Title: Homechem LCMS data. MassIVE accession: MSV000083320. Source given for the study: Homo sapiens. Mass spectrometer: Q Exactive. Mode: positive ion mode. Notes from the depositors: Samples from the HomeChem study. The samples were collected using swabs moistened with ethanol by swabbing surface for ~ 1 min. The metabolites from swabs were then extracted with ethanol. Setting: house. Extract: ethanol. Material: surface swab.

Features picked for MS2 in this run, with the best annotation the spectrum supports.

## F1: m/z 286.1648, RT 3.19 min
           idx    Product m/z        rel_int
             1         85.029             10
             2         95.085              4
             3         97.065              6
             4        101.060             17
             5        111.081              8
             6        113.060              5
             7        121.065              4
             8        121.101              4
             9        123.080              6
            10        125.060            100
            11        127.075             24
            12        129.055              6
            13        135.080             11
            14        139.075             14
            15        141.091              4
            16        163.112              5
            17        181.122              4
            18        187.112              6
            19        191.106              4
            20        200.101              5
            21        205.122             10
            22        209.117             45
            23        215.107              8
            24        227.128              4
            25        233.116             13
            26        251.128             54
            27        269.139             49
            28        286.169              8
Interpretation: Likely formula C14H20O5 ([M+NH4]+, ion C14H24NO5+).
Ranked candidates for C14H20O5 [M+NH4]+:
CC1(C2CCC(C3(C)CCC(=O)O3)O2)CCC(=O)O1 (0.47)
none of these (0.53)
Annotated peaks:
m/z 85.029 C4H5O2+
m/z 95.085 C7H11+
m/z 97.065 C6H9O+
m/z 101.060 C5H9O2+
m/z 111.081 C7H11O+
m/z 113.060 C6H9O2+
m/z 125.060 C7H9O2+
m/z 127.075 C7H11O2+
m/z 129.055 C6H9O3+
m/z 139.075 C8H11O2+
m/z 163.112 C11H15O+
m/z 187.112 C13H15O+ (loss of CH9NO4)
m/z 205.122 C13H17O2+ (loss of CH7NO3)
m/z 209.117 C12H17O3+ (loss of C2H7NO2)
m/z 215.107 C14H15O2+ (loss of H9NO3)
m/z 233.116 C14H17O3+ (loss of 2 H2O + NH3)
m/z 251.128 C14H19O4+ (loss of H2O + NH3)
m/z 269.139 C14H21O5+ (loss of NH3)
m/z 286.169 C14H24NO5+ precursor

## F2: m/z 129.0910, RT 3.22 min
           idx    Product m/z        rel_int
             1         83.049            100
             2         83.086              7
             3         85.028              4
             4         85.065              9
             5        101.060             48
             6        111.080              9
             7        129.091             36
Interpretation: Composition C7H13O2+; not identified further.
Annotated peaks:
m/z 83.049 C5H7O+ (loss of C2H6O)
m/z 83.086 C6H11+ (loss of CH2O2)
m/z 85.028 C4H5O2+ (loss of C3H8)
m/z 85.065 C5H9O+ (loss of C2H4O)
m/z 101.060 C5H9O2+ (loss of C2H4)
m/z 111.080 C7H11O+ (loss of H2O)
m/z 129.091 C7H13O2+ precursor

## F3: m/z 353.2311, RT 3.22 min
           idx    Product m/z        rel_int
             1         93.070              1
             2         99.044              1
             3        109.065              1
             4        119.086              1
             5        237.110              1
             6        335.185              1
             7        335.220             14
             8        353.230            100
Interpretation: Likely formula C18H34O5 ([M+Na]+, ion C18H34NaO5+).
Annotated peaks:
m/z 109.065 C7H9O+
m/z 237.110 C11H18NaO4+
m/z 335.220 C18H32NaO4+ (loss of H2O)
m/z 353.230 C18H34NaO5+ precursor

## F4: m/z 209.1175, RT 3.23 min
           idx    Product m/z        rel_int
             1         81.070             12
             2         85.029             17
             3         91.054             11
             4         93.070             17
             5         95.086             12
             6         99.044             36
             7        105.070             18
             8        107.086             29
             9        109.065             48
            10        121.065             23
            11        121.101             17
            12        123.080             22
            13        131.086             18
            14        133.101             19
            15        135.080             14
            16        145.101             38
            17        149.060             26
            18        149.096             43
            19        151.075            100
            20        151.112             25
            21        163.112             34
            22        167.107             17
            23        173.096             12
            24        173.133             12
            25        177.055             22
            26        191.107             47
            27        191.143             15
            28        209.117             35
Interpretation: Composition C12H17O3+; not identified further.
Annotated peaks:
m/z 81.070 C6H9+
m/z 85.029 C4H5O2+
m/z 91.054 C7H7+
m/z 93.070 C7H9+
m/z 95.086 C7H11+
m/z 99.044 C5H7O2+
m/z 105.070 C8H9+
m/z 107.086 C8H11+
m/z 109.065 C7H9O+
m/z 121.065 C8H9O+ (loss of C4H8O2)
m/z 131.086 C10H11+ (loss of C2H6O3)
m/z 133.101 C10H13+ (loss of C2H4O3)
m/z 145.101 C11H13+ (loss of CH2O2 + H2O)
m/z 149.060 C9H9O2+ (loss of C3H8O)
m/z 149.096 C10H13O+ (loss of C2H4O2)
m/z 151.075 C9H11O2+ (loss of C3H6O)
m/z 151.112 C10H15O+ (loss of C2H2O2)
m/z 163.112 C11H15O+ (loss of CH2O2)
m/z 167.107 C10H15O2+ (loss of C2H2O)
m/z 173.096 C12H13O+ (loss of 2 H2O)
m/z 191.107 C12H15O2+ (loss of H2O)
m/z 209.117 C12H17O3+ precursor

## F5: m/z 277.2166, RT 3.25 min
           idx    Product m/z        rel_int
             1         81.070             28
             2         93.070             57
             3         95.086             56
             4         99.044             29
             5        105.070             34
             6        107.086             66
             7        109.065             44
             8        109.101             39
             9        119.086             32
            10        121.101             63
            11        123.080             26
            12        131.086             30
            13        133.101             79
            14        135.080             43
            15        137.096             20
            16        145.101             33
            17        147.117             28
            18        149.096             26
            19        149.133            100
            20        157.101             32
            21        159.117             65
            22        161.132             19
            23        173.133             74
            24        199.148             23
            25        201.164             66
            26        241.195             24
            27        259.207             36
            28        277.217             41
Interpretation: Composition C18H29O2+; not identified further.
Annotated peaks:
m/z 81.070 C6H9+
m/z 93.070 C7H9+
m/z 95.086 C7H11+
m/z 99.044 C5H7O2+
m/z 105.070 C8H9+
m/z 107.086 C8H11+
m/z 109.065 C7H9O+
m/z 109.101 C8H13+
m/z 119.086 C9H11+
m/z 131.086 C10H11+
m/z 133.101 C10H13+
m/z 137.096 C9H13O+
m/z 145.101 C11H13+
m/z 147.117 C11H15+
m/z 149.096 C10H13O+
m/z 149.133 C11H17+
m/z 159.117 C12H15+
m/z 161.132 C12H17+
m/z 173.133 C13H17+
m/z 199.148 C15H19+ (loss of C3H10O2)
m/z 201.164 C15H21+ (loss of C3H8O2)
m/z 241.195 C18H25+ (loss of 2 H2O)
m/z 259.207 C18H27O+ (loss of H2O)
m/z 277.217 C18H29O2+ precursor

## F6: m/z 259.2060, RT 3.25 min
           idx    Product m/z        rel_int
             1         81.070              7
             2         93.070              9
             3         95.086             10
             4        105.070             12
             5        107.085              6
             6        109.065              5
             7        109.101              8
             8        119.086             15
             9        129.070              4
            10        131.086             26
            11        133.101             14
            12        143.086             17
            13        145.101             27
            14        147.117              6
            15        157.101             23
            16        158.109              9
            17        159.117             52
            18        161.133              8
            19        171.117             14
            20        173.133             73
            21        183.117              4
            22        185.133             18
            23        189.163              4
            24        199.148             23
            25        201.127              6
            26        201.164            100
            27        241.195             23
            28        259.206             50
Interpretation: Composition C18H27O+; not identified further.
Annotated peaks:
m/z 81.070 C6H9+
m/z 93.070 C7H9+
m/z 95.086 C7H11+
m/z 105.070 C8H9+
m/z 107.085 C8H11+
m/z 109.065 C7H9O+
m/z 109.101 C8H13+
m/z 119.086 C9H11+
m/z 129.070 C10H9+
m/z 131.086 C10H11+
m/z 133.101 C10H13+
m/z 143.086 C11H11+
m/z 145.101 C11H13+
m/z 147.117 C11H15+
m/z 157.101 C12H13+
m/z 159.117 C12H15+
m/z 161.133 C12H17+ (loss of C6H10O)
m/z 171.117 C13H15+ (loss of C5H12O)
m/z 173.133 C13H17+ (loss of C5H10O)
m/z 185.133 C14H17+ (loss of C4H10O)
m/z 189.163 C14H21+ (loss of C4H6O)
m/z 199.148 C15H19+ (loss of C3H8O)
m/z 201.127 C14H17O+ (loss of C4H10)
m/z 201.164 C15H21+ (loss of C3H6O)
m/z 241.195 C18H25+ (loss of H2O)
m/z 259.206 C18H27O+ precursor

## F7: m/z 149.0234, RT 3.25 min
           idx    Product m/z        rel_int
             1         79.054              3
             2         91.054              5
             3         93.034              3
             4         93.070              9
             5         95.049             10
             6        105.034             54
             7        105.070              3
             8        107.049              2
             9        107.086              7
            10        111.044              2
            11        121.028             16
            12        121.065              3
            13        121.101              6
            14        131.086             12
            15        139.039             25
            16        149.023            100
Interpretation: Composition C8H5O3+; not identified further.
Annotated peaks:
m/z 93.034 C6H5O+ (loss of C2O2)
m/z 105.034 C7H5O+ (loss of CO2)
m/z 121.028 C7H5O2+ (loss of CO)
m/z 149.023 C8H5O3+ precursor

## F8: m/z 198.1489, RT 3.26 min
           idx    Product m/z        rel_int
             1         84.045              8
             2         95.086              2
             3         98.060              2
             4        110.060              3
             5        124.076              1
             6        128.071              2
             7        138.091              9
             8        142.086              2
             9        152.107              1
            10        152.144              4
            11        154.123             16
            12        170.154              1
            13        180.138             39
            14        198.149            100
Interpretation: Composition C11H20NO2+; not identified further.
Annotated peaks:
m/z 84.045 C4H6NO+
m/z 95.086 C7H11+
m/z 98.060 C5H8NO+
m/z 110.060 C6H8NO+ (loss of C5H12O)
m/z 128.071 C6H10NO2+ (loss of C5H10)
m/z 138.091 C8H12NO+ (loss of C3H8O)
m/z 142.086 C7H12NO2+ (loss of C4H8)
m/z 152.144 C10H18N+ (loss of CH2O2)
m/z 154.123 C9H16NO+ (loss of C2H4O)
m/z 180.138 C11H18NO+ (loss of H2O)
m/z 198.149 C11H20NO2+ precursor

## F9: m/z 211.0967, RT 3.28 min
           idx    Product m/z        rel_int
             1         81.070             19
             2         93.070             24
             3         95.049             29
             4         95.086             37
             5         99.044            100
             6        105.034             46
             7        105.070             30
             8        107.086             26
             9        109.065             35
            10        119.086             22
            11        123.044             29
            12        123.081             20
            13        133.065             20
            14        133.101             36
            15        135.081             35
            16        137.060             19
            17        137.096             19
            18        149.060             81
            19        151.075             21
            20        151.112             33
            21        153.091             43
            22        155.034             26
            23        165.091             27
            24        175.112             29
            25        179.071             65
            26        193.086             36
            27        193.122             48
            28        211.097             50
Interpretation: Composition C11H15O4+; not identified further.
Annotated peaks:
m/z 81.070 C6H9+
m/z 93.070 C7H9+
m/z 95.049 C6H7O+
m/z 95.086 C7H11+
m/z 99.044 C5H7O2+
m/z 105.034 C7H5O+
m/z 105.070 C8H9+
m/z 107.086 C8H11+
m/z 109.065 C7H9O+
m/z 119.086 C9H11+ (loss of C2H4O4)
m/z 123.044 C7H7O2+ (loss of C4H8O2)
m/z 133.065 C9H9O+ (loss of C2H6O3)
m/z 133.101 C10H13+ (loss of CH2O4)
m/z 137.060 C8H9O2+ (loss of C3H6O2)
m/z 137.096 C9H13O+ (loss of C2H2O3)
m/z 149.060 C9H9O2+ (loss of C2H6O2)
m/z 151.075 C9H11O2+ (loss of C2H4O2)
m/z 153.091 C9H13O2+ (loss of C2H2O2)
m/z 155.034 C7H7O4+ (loss of C4H8)
m/z 165.091 C10H13O2+ (loss of CH2O2)
m/z 179.071 C10H11O3+ (loss of CH4O)
m/z 193.086 C11H13O3+ (loss of H2O)
m/z 211.097 C11H15O4+ precursor

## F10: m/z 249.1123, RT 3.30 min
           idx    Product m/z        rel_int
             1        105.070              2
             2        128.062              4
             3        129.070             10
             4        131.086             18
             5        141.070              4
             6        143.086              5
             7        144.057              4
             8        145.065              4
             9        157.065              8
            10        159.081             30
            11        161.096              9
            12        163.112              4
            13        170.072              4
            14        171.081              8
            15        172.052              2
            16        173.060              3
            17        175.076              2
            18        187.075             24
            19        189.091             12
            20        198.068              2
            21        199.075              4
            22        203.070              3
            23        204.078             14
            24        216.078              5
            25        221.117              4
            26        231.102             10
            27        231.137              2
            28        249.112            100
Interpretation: Composition C14H17O4+; not identified further.
Annotated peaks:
m/z 105.070 C8H9+
m/z 128.062 C10H8+•
m/z 129.070 C10H9+
m/z 131.086 C10H11+
m/z 141.070 C11H9+
m/z 143.086 C11H11+
m/z 144.057 C10H8O+•
m/z 145.065 C10H9O+
m/z 157.065 C11H9O+ (loss of C3H8O3)
m/z 159.081 C11H11O+ (loss of C3H6O3)
m/z 161.096 C11H13O+ (loss of C3H4O3)
m/z 163.112 C11H15O+ (loss of C3H2O3)
m/z 170.072 C12H10O+•
m/z 171.081 C12H11O+ (loss of C2H6O3)
m/z 173.060 C11H9O2+ (loss of C3H8O2)
m/z 175.076 C11H11O2+ (loss of C3H6O2)
m/z 187.075 C12H11O2+ (loss of C2H6O2)
m/z 189.091 C12H13O2+ (loss of C2H4O2)
m/z 199.075 C13H11O2+ (loss of CH6O2)
m/z 203.070 C12H11O3+ (loss of C2H6O)
m/z 204.078 C12H12O3+•
m/z 216.078 C13H12O3+•
m/z 221.117 C13H17O3+ (loss of CO)
m/z 231.102 C14H15O3+ (loss of H2O)
m/z 249.112 C14H17O4+ precursor

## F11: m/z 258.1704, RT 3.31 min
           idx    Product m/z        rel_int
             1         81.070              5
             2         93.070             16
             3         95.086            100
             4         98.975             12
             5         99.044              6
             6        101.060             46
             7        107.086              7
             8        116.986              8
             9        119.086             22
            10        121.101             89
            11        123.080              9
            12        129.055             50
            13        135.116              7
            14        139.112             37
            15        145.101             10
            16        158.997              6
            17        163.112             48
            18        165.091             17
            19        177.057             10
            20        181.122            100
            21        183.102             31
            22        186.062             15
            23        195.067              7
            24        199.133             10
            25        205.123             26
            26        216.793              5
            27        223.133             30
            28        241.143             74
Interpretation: Composition C13H24NO4+; not identified further.
Annotated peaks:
m/z 81.070 C6H9+
m/z 93.070 C7H9+
m/z 95.086 C7H11+
m/z 99.044 C5H7O2+
m/z 101.060 C5H9O2+
m/z 107.086 C8H11+
m/z 119.086 C9H11+
m/z 129.055 C6H9O3+
m/z 135.116 C10H15+
m/z 139.112 C9H15O+
m/z 145.101 C11H13+
m/z 163.112 C11H15O+ (loss of C2H9NO3)
m/z 165.091 C10H13O2+ (loss of C3H11NO2)
m/z 181.122 C11H17O2+ (loss of C2H7NO2)
m/z 183.102 C10H15O3+ (loss of C3H9NO)
m/z 199.133 C11H19O3+ (loss of C2H5NO)
m/z 205.123 C13H17O2+ (loss of 2 H2O + NH3)
m/z 223.133 C13H19O3+ (loss of H2O + NH3)
m/z 241.143 C13H21O4+ (loss of NH3)

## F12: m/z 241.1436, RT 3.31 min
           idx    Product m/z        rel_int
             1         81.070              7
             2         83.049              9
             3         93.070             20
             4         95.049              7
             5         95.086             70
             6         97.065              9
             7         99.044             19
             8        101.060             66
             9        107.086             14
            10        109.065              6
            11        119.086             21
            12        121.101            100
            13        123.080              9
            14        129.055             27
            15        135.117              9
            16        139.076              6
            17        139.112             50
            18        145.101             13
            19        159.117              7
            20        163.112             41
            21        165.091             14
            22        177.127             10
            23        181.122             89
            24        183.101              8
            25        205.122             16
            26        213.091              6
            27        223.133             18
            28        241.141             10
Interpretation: Composition C13H21O4+; not identified further.
Annotated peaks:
m/z 81.070 C6H9+
m/z 83.049 C5H7O+
m/z 93.070 C7H9+
m/z 95.049 C6H7O+
m/z 95.086 C7H11+
m/z 97.065 C6H9O+
m/z 99.044 C5H7O2+
m/z 101.060 C5H9O2+
m/z 107.086 C8H11+
m/z 109.065 C7H9O+
m/z 119.086 C9H11+
m/z 129.055 C6H9O3+
m/z 135.117 C10H15+
m/z 139.076 C8H11O2+
m/z 139.112 C9H15O+
m/z 145.101 C11H13+ (loss of C2H8O4)
m/z 159.117 C12H15+ (loss of CH6O4)
m/z 163.112 C11H15O+ (loss of C2H6O3)
m/z 165.091 C10H13O2+ (loss of C3H8O2)
m/z 177.127 C12H17O+ (loss of CH2O2 + H2O)
m/z 181.122 C11H17O2+ (loss of C2H4O2)
m/z 183.101 C10H15O3+ (loss of C3H6O)
m/z 205.122 C13H17O2+ (loss of 2 H2O)
m/z 223.133 C13H19O3+ (loss of H2O)
m/z 241.141 C13H21O4+ precursor

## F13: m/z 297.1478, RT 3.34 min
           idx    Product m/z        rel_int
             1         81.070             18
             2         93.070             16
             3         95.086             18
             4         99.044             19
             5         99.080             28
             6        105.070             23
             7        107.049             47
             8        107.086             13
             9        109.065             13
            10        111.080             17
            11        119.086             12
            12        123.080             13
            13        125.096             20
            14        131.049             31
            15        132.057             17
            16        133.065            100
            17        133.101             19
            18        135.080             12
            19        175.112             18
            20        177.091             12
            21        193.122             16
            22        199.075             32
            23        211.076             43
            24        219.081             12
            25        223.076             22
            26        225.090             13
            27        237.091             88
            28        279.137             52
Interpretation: Likely formula C19H20O3 ([M+H]+, ion C19H21O3+).
Annotated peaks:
m/z 81.070 C6H9+
m/z 93.070 C7H9+
m/z 95.086 C7H11+
m/z 99.044 C5H7O2+
m/z 99.080 C6H11O+
m/z 105.070 C8H9+
m/z 107.049 C7H7O+
m/z 107.086 C8H11+
m/z 109.065 C7H9O+
m/z 111.080 C7H11O+
m/z 119.086 C9H11+
m/z 125.096 C8H13O+
m/z 131.049 C9H7O+
m/z 132.057 C9H8O+•
m/z 133.065 C9H9O+
m/z 133.101 C10H13+
m/z 175.112 C12H15O+
m/z 177.091 C11H13O2+
m/z 193.122 C12H17O2+
m/z 199.075 C13H11O2+ (loss of C6H10O)
m/z 211.076 C14H11O2+ (loss of C5H10O)
m/z 219.081 C16H11O+ (loss of C3H10O2)
m/z 223.076 C15H11O2+ (loss of C4H10O)
m/z 237.091 C16H13O2+ (loss of C3H8O)

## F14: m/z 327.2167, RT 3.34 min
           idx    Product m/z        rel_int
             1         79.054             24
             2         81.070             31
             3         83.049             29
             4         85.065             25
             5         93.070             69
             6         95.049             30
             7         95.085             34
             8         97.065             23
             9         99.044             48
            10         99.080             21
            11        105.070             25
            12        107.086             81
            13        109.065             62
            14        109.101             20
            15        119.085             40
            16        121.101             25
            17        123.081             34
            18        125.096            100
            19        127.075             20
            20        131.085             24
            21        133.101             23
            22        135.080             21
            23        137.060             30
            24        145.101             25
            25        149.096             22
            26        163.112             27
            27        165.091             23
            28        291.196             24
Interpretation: Likely formula C18H30O5 ([M+H]+, ion C18H31O5+).
Annotated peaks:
m/z 79.054 C6H7+
m/z 81.070 C6H9+
m/z 83.049 C5H7O+
m/z 85.065 C5H9O+
m/z 93.070 C7H9+
m/z 95.049 C6H7O+
m/z 95.085 C7H11+
m/z 97.065 C6H9O+
m/z 99.044 C5H7O2+
m/z 99.080 C6H11O+
m/z 105.070 C8H9+
m/z 107.086 C8H11+
m/z 109.065 C7H9O+
m/z 109.101 C8H13+
m/z 119.085 C9H11+
m/z 125.096 C8H13O+
m/z 127.075 C7H11O2+
m/z 131.085 C10H11+
m/z 133.101 C10H13+
m/z 137.060 C8H9O2+
m/z 145.101 C11H13+
m/z 149.096 C10H13O+
m/z 163.112 C11H15O+
m/z 165.091 C10H13O2+
m/z 291.196 C18H27O3+ (loss of 2 H2O)

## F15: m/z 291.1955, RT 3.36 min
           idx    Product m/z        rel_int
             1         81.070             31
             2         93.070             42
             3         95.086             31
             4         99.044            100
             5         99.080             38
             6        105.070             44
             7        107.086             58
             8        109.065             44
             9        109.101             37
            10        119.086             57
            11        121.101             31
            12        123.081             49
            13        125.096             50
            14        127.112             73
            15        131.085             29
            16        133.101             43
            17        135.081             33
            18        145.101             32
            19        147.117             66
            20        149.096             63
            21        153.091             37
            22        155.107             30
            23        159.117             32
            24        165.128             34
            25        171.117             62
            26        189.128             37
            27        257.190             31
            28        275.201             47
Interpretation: Composition C18H27O3+; not identified further.
Annotated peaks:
m/z 81.070 C6H9+
m/z 93.070 C7H9+
m/z 95.086 C7H11+
m/z 99.044 C5H7O2+
m/z 99.080 C6H11O+
m/z 105.070 C8H9+
m/z 107.086 C8H11+
m/z 109.065 C7H9O+
m/z 109.101 C8H13+
m/z 119.086 C9H11+
m/z 125.096 C8H13O+
m/z 127.112 C8H15O+
m/z 131.085 C10H11+
m/z 133.101 C10H13+
m/z 145.101 C11H13+
m/z 147.117 C11H15+
m/z 149.096 C10H13O+
m/z 153.091 C9H13O2+
m/z 155.107 C9H15O2+
m/z 159.117 C12H15+
m/z 165.128 C11H17O+
m/z 171.117 C13H15+
m/z 189.128 C13H17O+

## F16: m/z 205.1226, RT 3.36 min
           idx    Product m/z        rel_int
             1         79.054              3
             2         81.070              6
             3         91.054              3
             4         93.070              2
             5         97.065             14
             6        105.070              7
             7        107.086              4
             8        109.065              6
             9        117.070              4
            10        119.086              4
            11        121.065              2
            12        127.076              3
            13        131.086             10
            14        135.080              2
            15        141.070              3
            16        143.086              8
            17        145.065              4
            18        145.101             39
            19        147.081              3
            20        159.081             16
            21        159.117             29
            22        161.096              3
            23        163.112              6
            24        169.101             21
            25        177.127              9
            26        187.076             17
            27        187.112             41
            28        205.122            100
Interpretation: Composition C13H17O2+; not identified further.
Annotated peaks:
m/z 79.054 C6H7+
m/z 81.070 C6H9+
m/z 91.054 C7H7+
m/z 93.070 C7H9+
m/z 97.065 C6H9O+
m/z 105.070 C8H9+
m/z 107.086 C8H11+ (loss of C5H6O2)
m/z 109.065 C7H9O+ (loss of C6H8O)
m/z 117.070 C9H9+ (loss of C4H8O2)
m/z 119.086 C9H11+ (loss of C4H6O2)
m/z 121.065 C8H9O+ (loss of C5H8O)
m/z 127.076 C7H11O2+ (loss of C6H6)
m/z 131.086 C10H11+ (loss of C3H6O2)
m/z 141.070 C11H9+ (loss of C2H8O2)
m/z 143.086 C11H11+ (loss of C2H6O2)
m/z 145.065 C10H9O+ (loss of C3H8O)
m/z 145.101 C11H13+ (loss of C2H4O2)
m/z 147.081 C10H11O+ (loss of C3H6O)
m/z 159.081 C11H11O+ (loss of C2H6O)
m/z 159.117 C12H15+ (loss of CH2O2)
m/z 161.096 C11H13O+ (loss of C2H4O)
m/z 163.112 C11H15O+ (loss of C2H2O)
m/z 169.101 C13H13+ (loss of 2 H2O)
m/z 177.127 C12H17O+ (loss of CO)
m/z 187.112 C13H15O+ (loss of H2O)
m/z 205.122 C13H17O2+ precursor

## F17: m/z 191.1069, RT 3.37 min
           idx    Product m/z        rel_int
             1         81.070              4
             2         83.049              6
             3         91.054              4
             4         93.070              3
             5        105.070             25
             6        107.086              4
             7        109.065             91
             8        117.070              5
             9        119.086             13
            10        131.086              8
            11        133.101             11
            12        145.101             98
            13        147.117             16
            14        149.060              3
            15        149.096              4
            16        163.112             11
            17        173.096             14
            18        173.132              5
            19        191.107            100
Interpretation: Composition C12H15O2+; not identified further.
Annotated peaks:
m/z 83.049 C5H7O+
m/z 91.054 C7H7+
m/z 105.070 C8H9+ (loss of C4H6O2)
m/z 107.086 C8H11+ (loss of C4H4O2)
m/z 109.065 C7H9O+ (loss of C5H6O)
m/z 117.070 C9H9+ (loss of C3H6O2)
m/z 119.086 C9H11+ (loss of C3H4O2)
m/z 131.086 C10H11+ (loss of C2H4O2)
m/z 133.101 C10H13+ (loss of C2H2O2)
m/z 145.101 C11H13+ (loss of CH2O2)
m/z 147.117 C11H15+ (loss of CO2)
m/z 149.096 C10H13O+ (loss of C2H2O)
m/z 163.112 C11H15O+ (loss of CO)
m/z 173.096 C12H13O+ (loss of H2O)
m/z 191.107 C12H15O2+ precursor

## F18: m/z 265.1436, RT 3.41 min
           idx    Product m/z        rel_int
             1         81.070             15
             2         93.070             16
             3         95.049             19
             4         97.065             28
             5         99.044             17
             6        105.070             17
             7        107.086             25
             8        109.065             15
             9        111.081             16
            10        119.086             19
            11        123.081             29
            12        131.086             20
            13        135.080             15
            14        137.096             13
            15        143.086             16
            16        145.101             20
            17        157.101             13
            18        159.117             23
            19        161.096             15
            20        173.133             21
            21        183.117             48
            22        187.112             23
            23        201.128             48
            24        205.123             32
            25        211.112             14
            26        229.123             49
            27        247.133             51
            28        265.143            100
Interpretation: Composition C15H21O4+; not identified further.
Annotated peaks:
m/z 81.070 C6H9+
m/z 93.070 C7H9+
m/z 95.049 C6H7O+
m/z 97.065 C6H9O+
m/z 99.044 C5H7O2+
m/z 105.070 C8H9+
m/z 107.086 C8H11+
m/z 109.065 C7H9O+
m/z 111.081 C7H11O+
m/z 119.086 C9H11+
m/z 131.086 C10H11+
m/z 137.096 C9H13O+
m/z 143.086 C11H11+
m/z 145.101 C11H13+
m/z 157.101 C12H13+
m/z 159.117 C12H15+
m/z 161.096 C11H13O+
m/z 173.133 C13H17+ (loss of C2H4O4)
m/z 183.117 C14H15+ (loss of CH6O4)
m/z 187.112 C13H15O+ (loss of C2H6O3)
m/z 201.128 C14H17O+ (loss of CH2O2 + H2O)
m/z 205.123 C13H17O2+ (loss of C2H4O2)
m/z 211.112 C15H15O+ (loss of 3 H2O)
m/z 229.123 C15H17O2+ (loss of 2 H2O)
m/z 247.133 C15H19O3+ (loss of H2O)
m/z 265.143 C15H21O4+ precursor

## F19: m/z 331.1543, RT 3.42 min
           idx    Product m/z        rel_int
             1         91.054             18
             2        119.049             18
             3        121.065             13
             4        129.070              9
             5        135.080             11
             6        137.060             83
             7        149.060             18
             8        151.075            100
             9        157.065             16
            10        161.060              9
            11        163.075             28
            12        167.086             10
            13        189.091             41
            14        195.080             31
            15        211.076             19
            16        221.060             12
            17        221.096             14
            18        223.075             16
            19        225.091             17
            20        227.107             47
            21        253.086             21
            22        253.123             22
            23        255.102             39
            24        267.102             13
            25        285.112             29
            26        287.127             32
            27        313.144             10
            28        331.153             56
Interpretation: Composition C19H23O5+; not identified further.
Annotated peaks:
m/z 91.054 C7H7+
m/z 119.049 C8H7O+
m/z 121.065 C8H9O+
m/z 129.070 C10H9+
m/z 137.060 C8H9O2+
m/z 149.060 C9H9O2+
m/z 151.075 C9H11O2+
m/z 157.065 C11H9O+
m/z 161.060 C10H9O2+
m/z 163.075 C10H11O2+
m/z 167.086 C13H11+
m/z 189.091 C12H13O2+
m/z 195.080 C14H11O+
m/z 211.076 C14H11O2+
m/z 221.096 C16H13O+
m/z 225.091 C15H13O2+
m/z 227.107 C15H15O2+
m/z 253.086 C16H13O3+ (loss of C3H10O2)
m/z 253.123 C17H17O2+ (loss of C2H6O3)
m/z 255.102 C16H15O3+ (loss of C3H8O2)
m/z 267.102 C17H15O3+ (loss of C2H8O2)
m/z 285.112 C17H17O4+ (loss of C2H6O)
m/z 287.127 C17H19O4+ (loss of C2H4O)
m/z 313.144 C19H21O4+ (loss of H2O)
m/z 331.153 C19H23O5+ precursor

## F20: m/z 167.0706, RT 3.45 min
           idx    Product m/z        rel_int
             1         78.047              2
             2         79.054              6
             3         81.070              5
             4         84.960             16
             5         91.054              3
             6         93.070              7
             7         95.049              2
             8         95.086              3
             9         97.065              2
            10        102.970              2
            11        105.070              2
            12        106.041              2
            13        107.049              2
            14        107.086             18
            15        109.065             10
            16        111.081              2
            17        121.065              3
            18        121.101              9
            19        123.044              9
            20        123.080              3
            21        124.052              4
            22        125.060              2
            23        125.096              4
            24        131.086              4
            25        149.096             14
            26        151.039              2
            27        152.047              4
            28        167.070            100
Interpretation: Composition C9H11O3+; not identified further. May be an in-source fragment.
Annotated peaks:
m/z 78.047 C6H6+•
m/z 79.054 C6H7+ (loss of C3H4O3)
m/z 81.070 C6H9+ (loss of C3H2O3)
m/z 91.054 C7H7+ (loss of C2H4O3)
m/z 93.070 C7H9+ (loss of C2H2O3)
m/z 95.049 C6H7O+ (loss of C3H4O2)
m/z 95.086 C7H11+ (loss of C2O3)
m/z 97.065 C6H9O+ (loss of C3H2O2)
m/z 105.070 C8H9+ (loss of CH2O3)
m/z 106.041 C7H6O+•
m/z 107.049 C7H7O+ (loss of C2H4O2)
m/z 109.065 C7H9O+ (loss of C2H2O2)
m/z 111.081 C7H11O+ (loss of C2O2)
m/z 121.065 C8H9O+ (loss of CH2O2)
m/z 123.044 C7H7O2+ (loss of C2H4O)
m/z 124.052 C7H8O2+•
m/z 125.060 C7H9O2+ (loss of C2H2O)
m/z 151.039 C8H7O3+ (loss of CH4)
m/z 152.047 C8H8O3+•
m/z 167.070 C9H11O3+ precursor
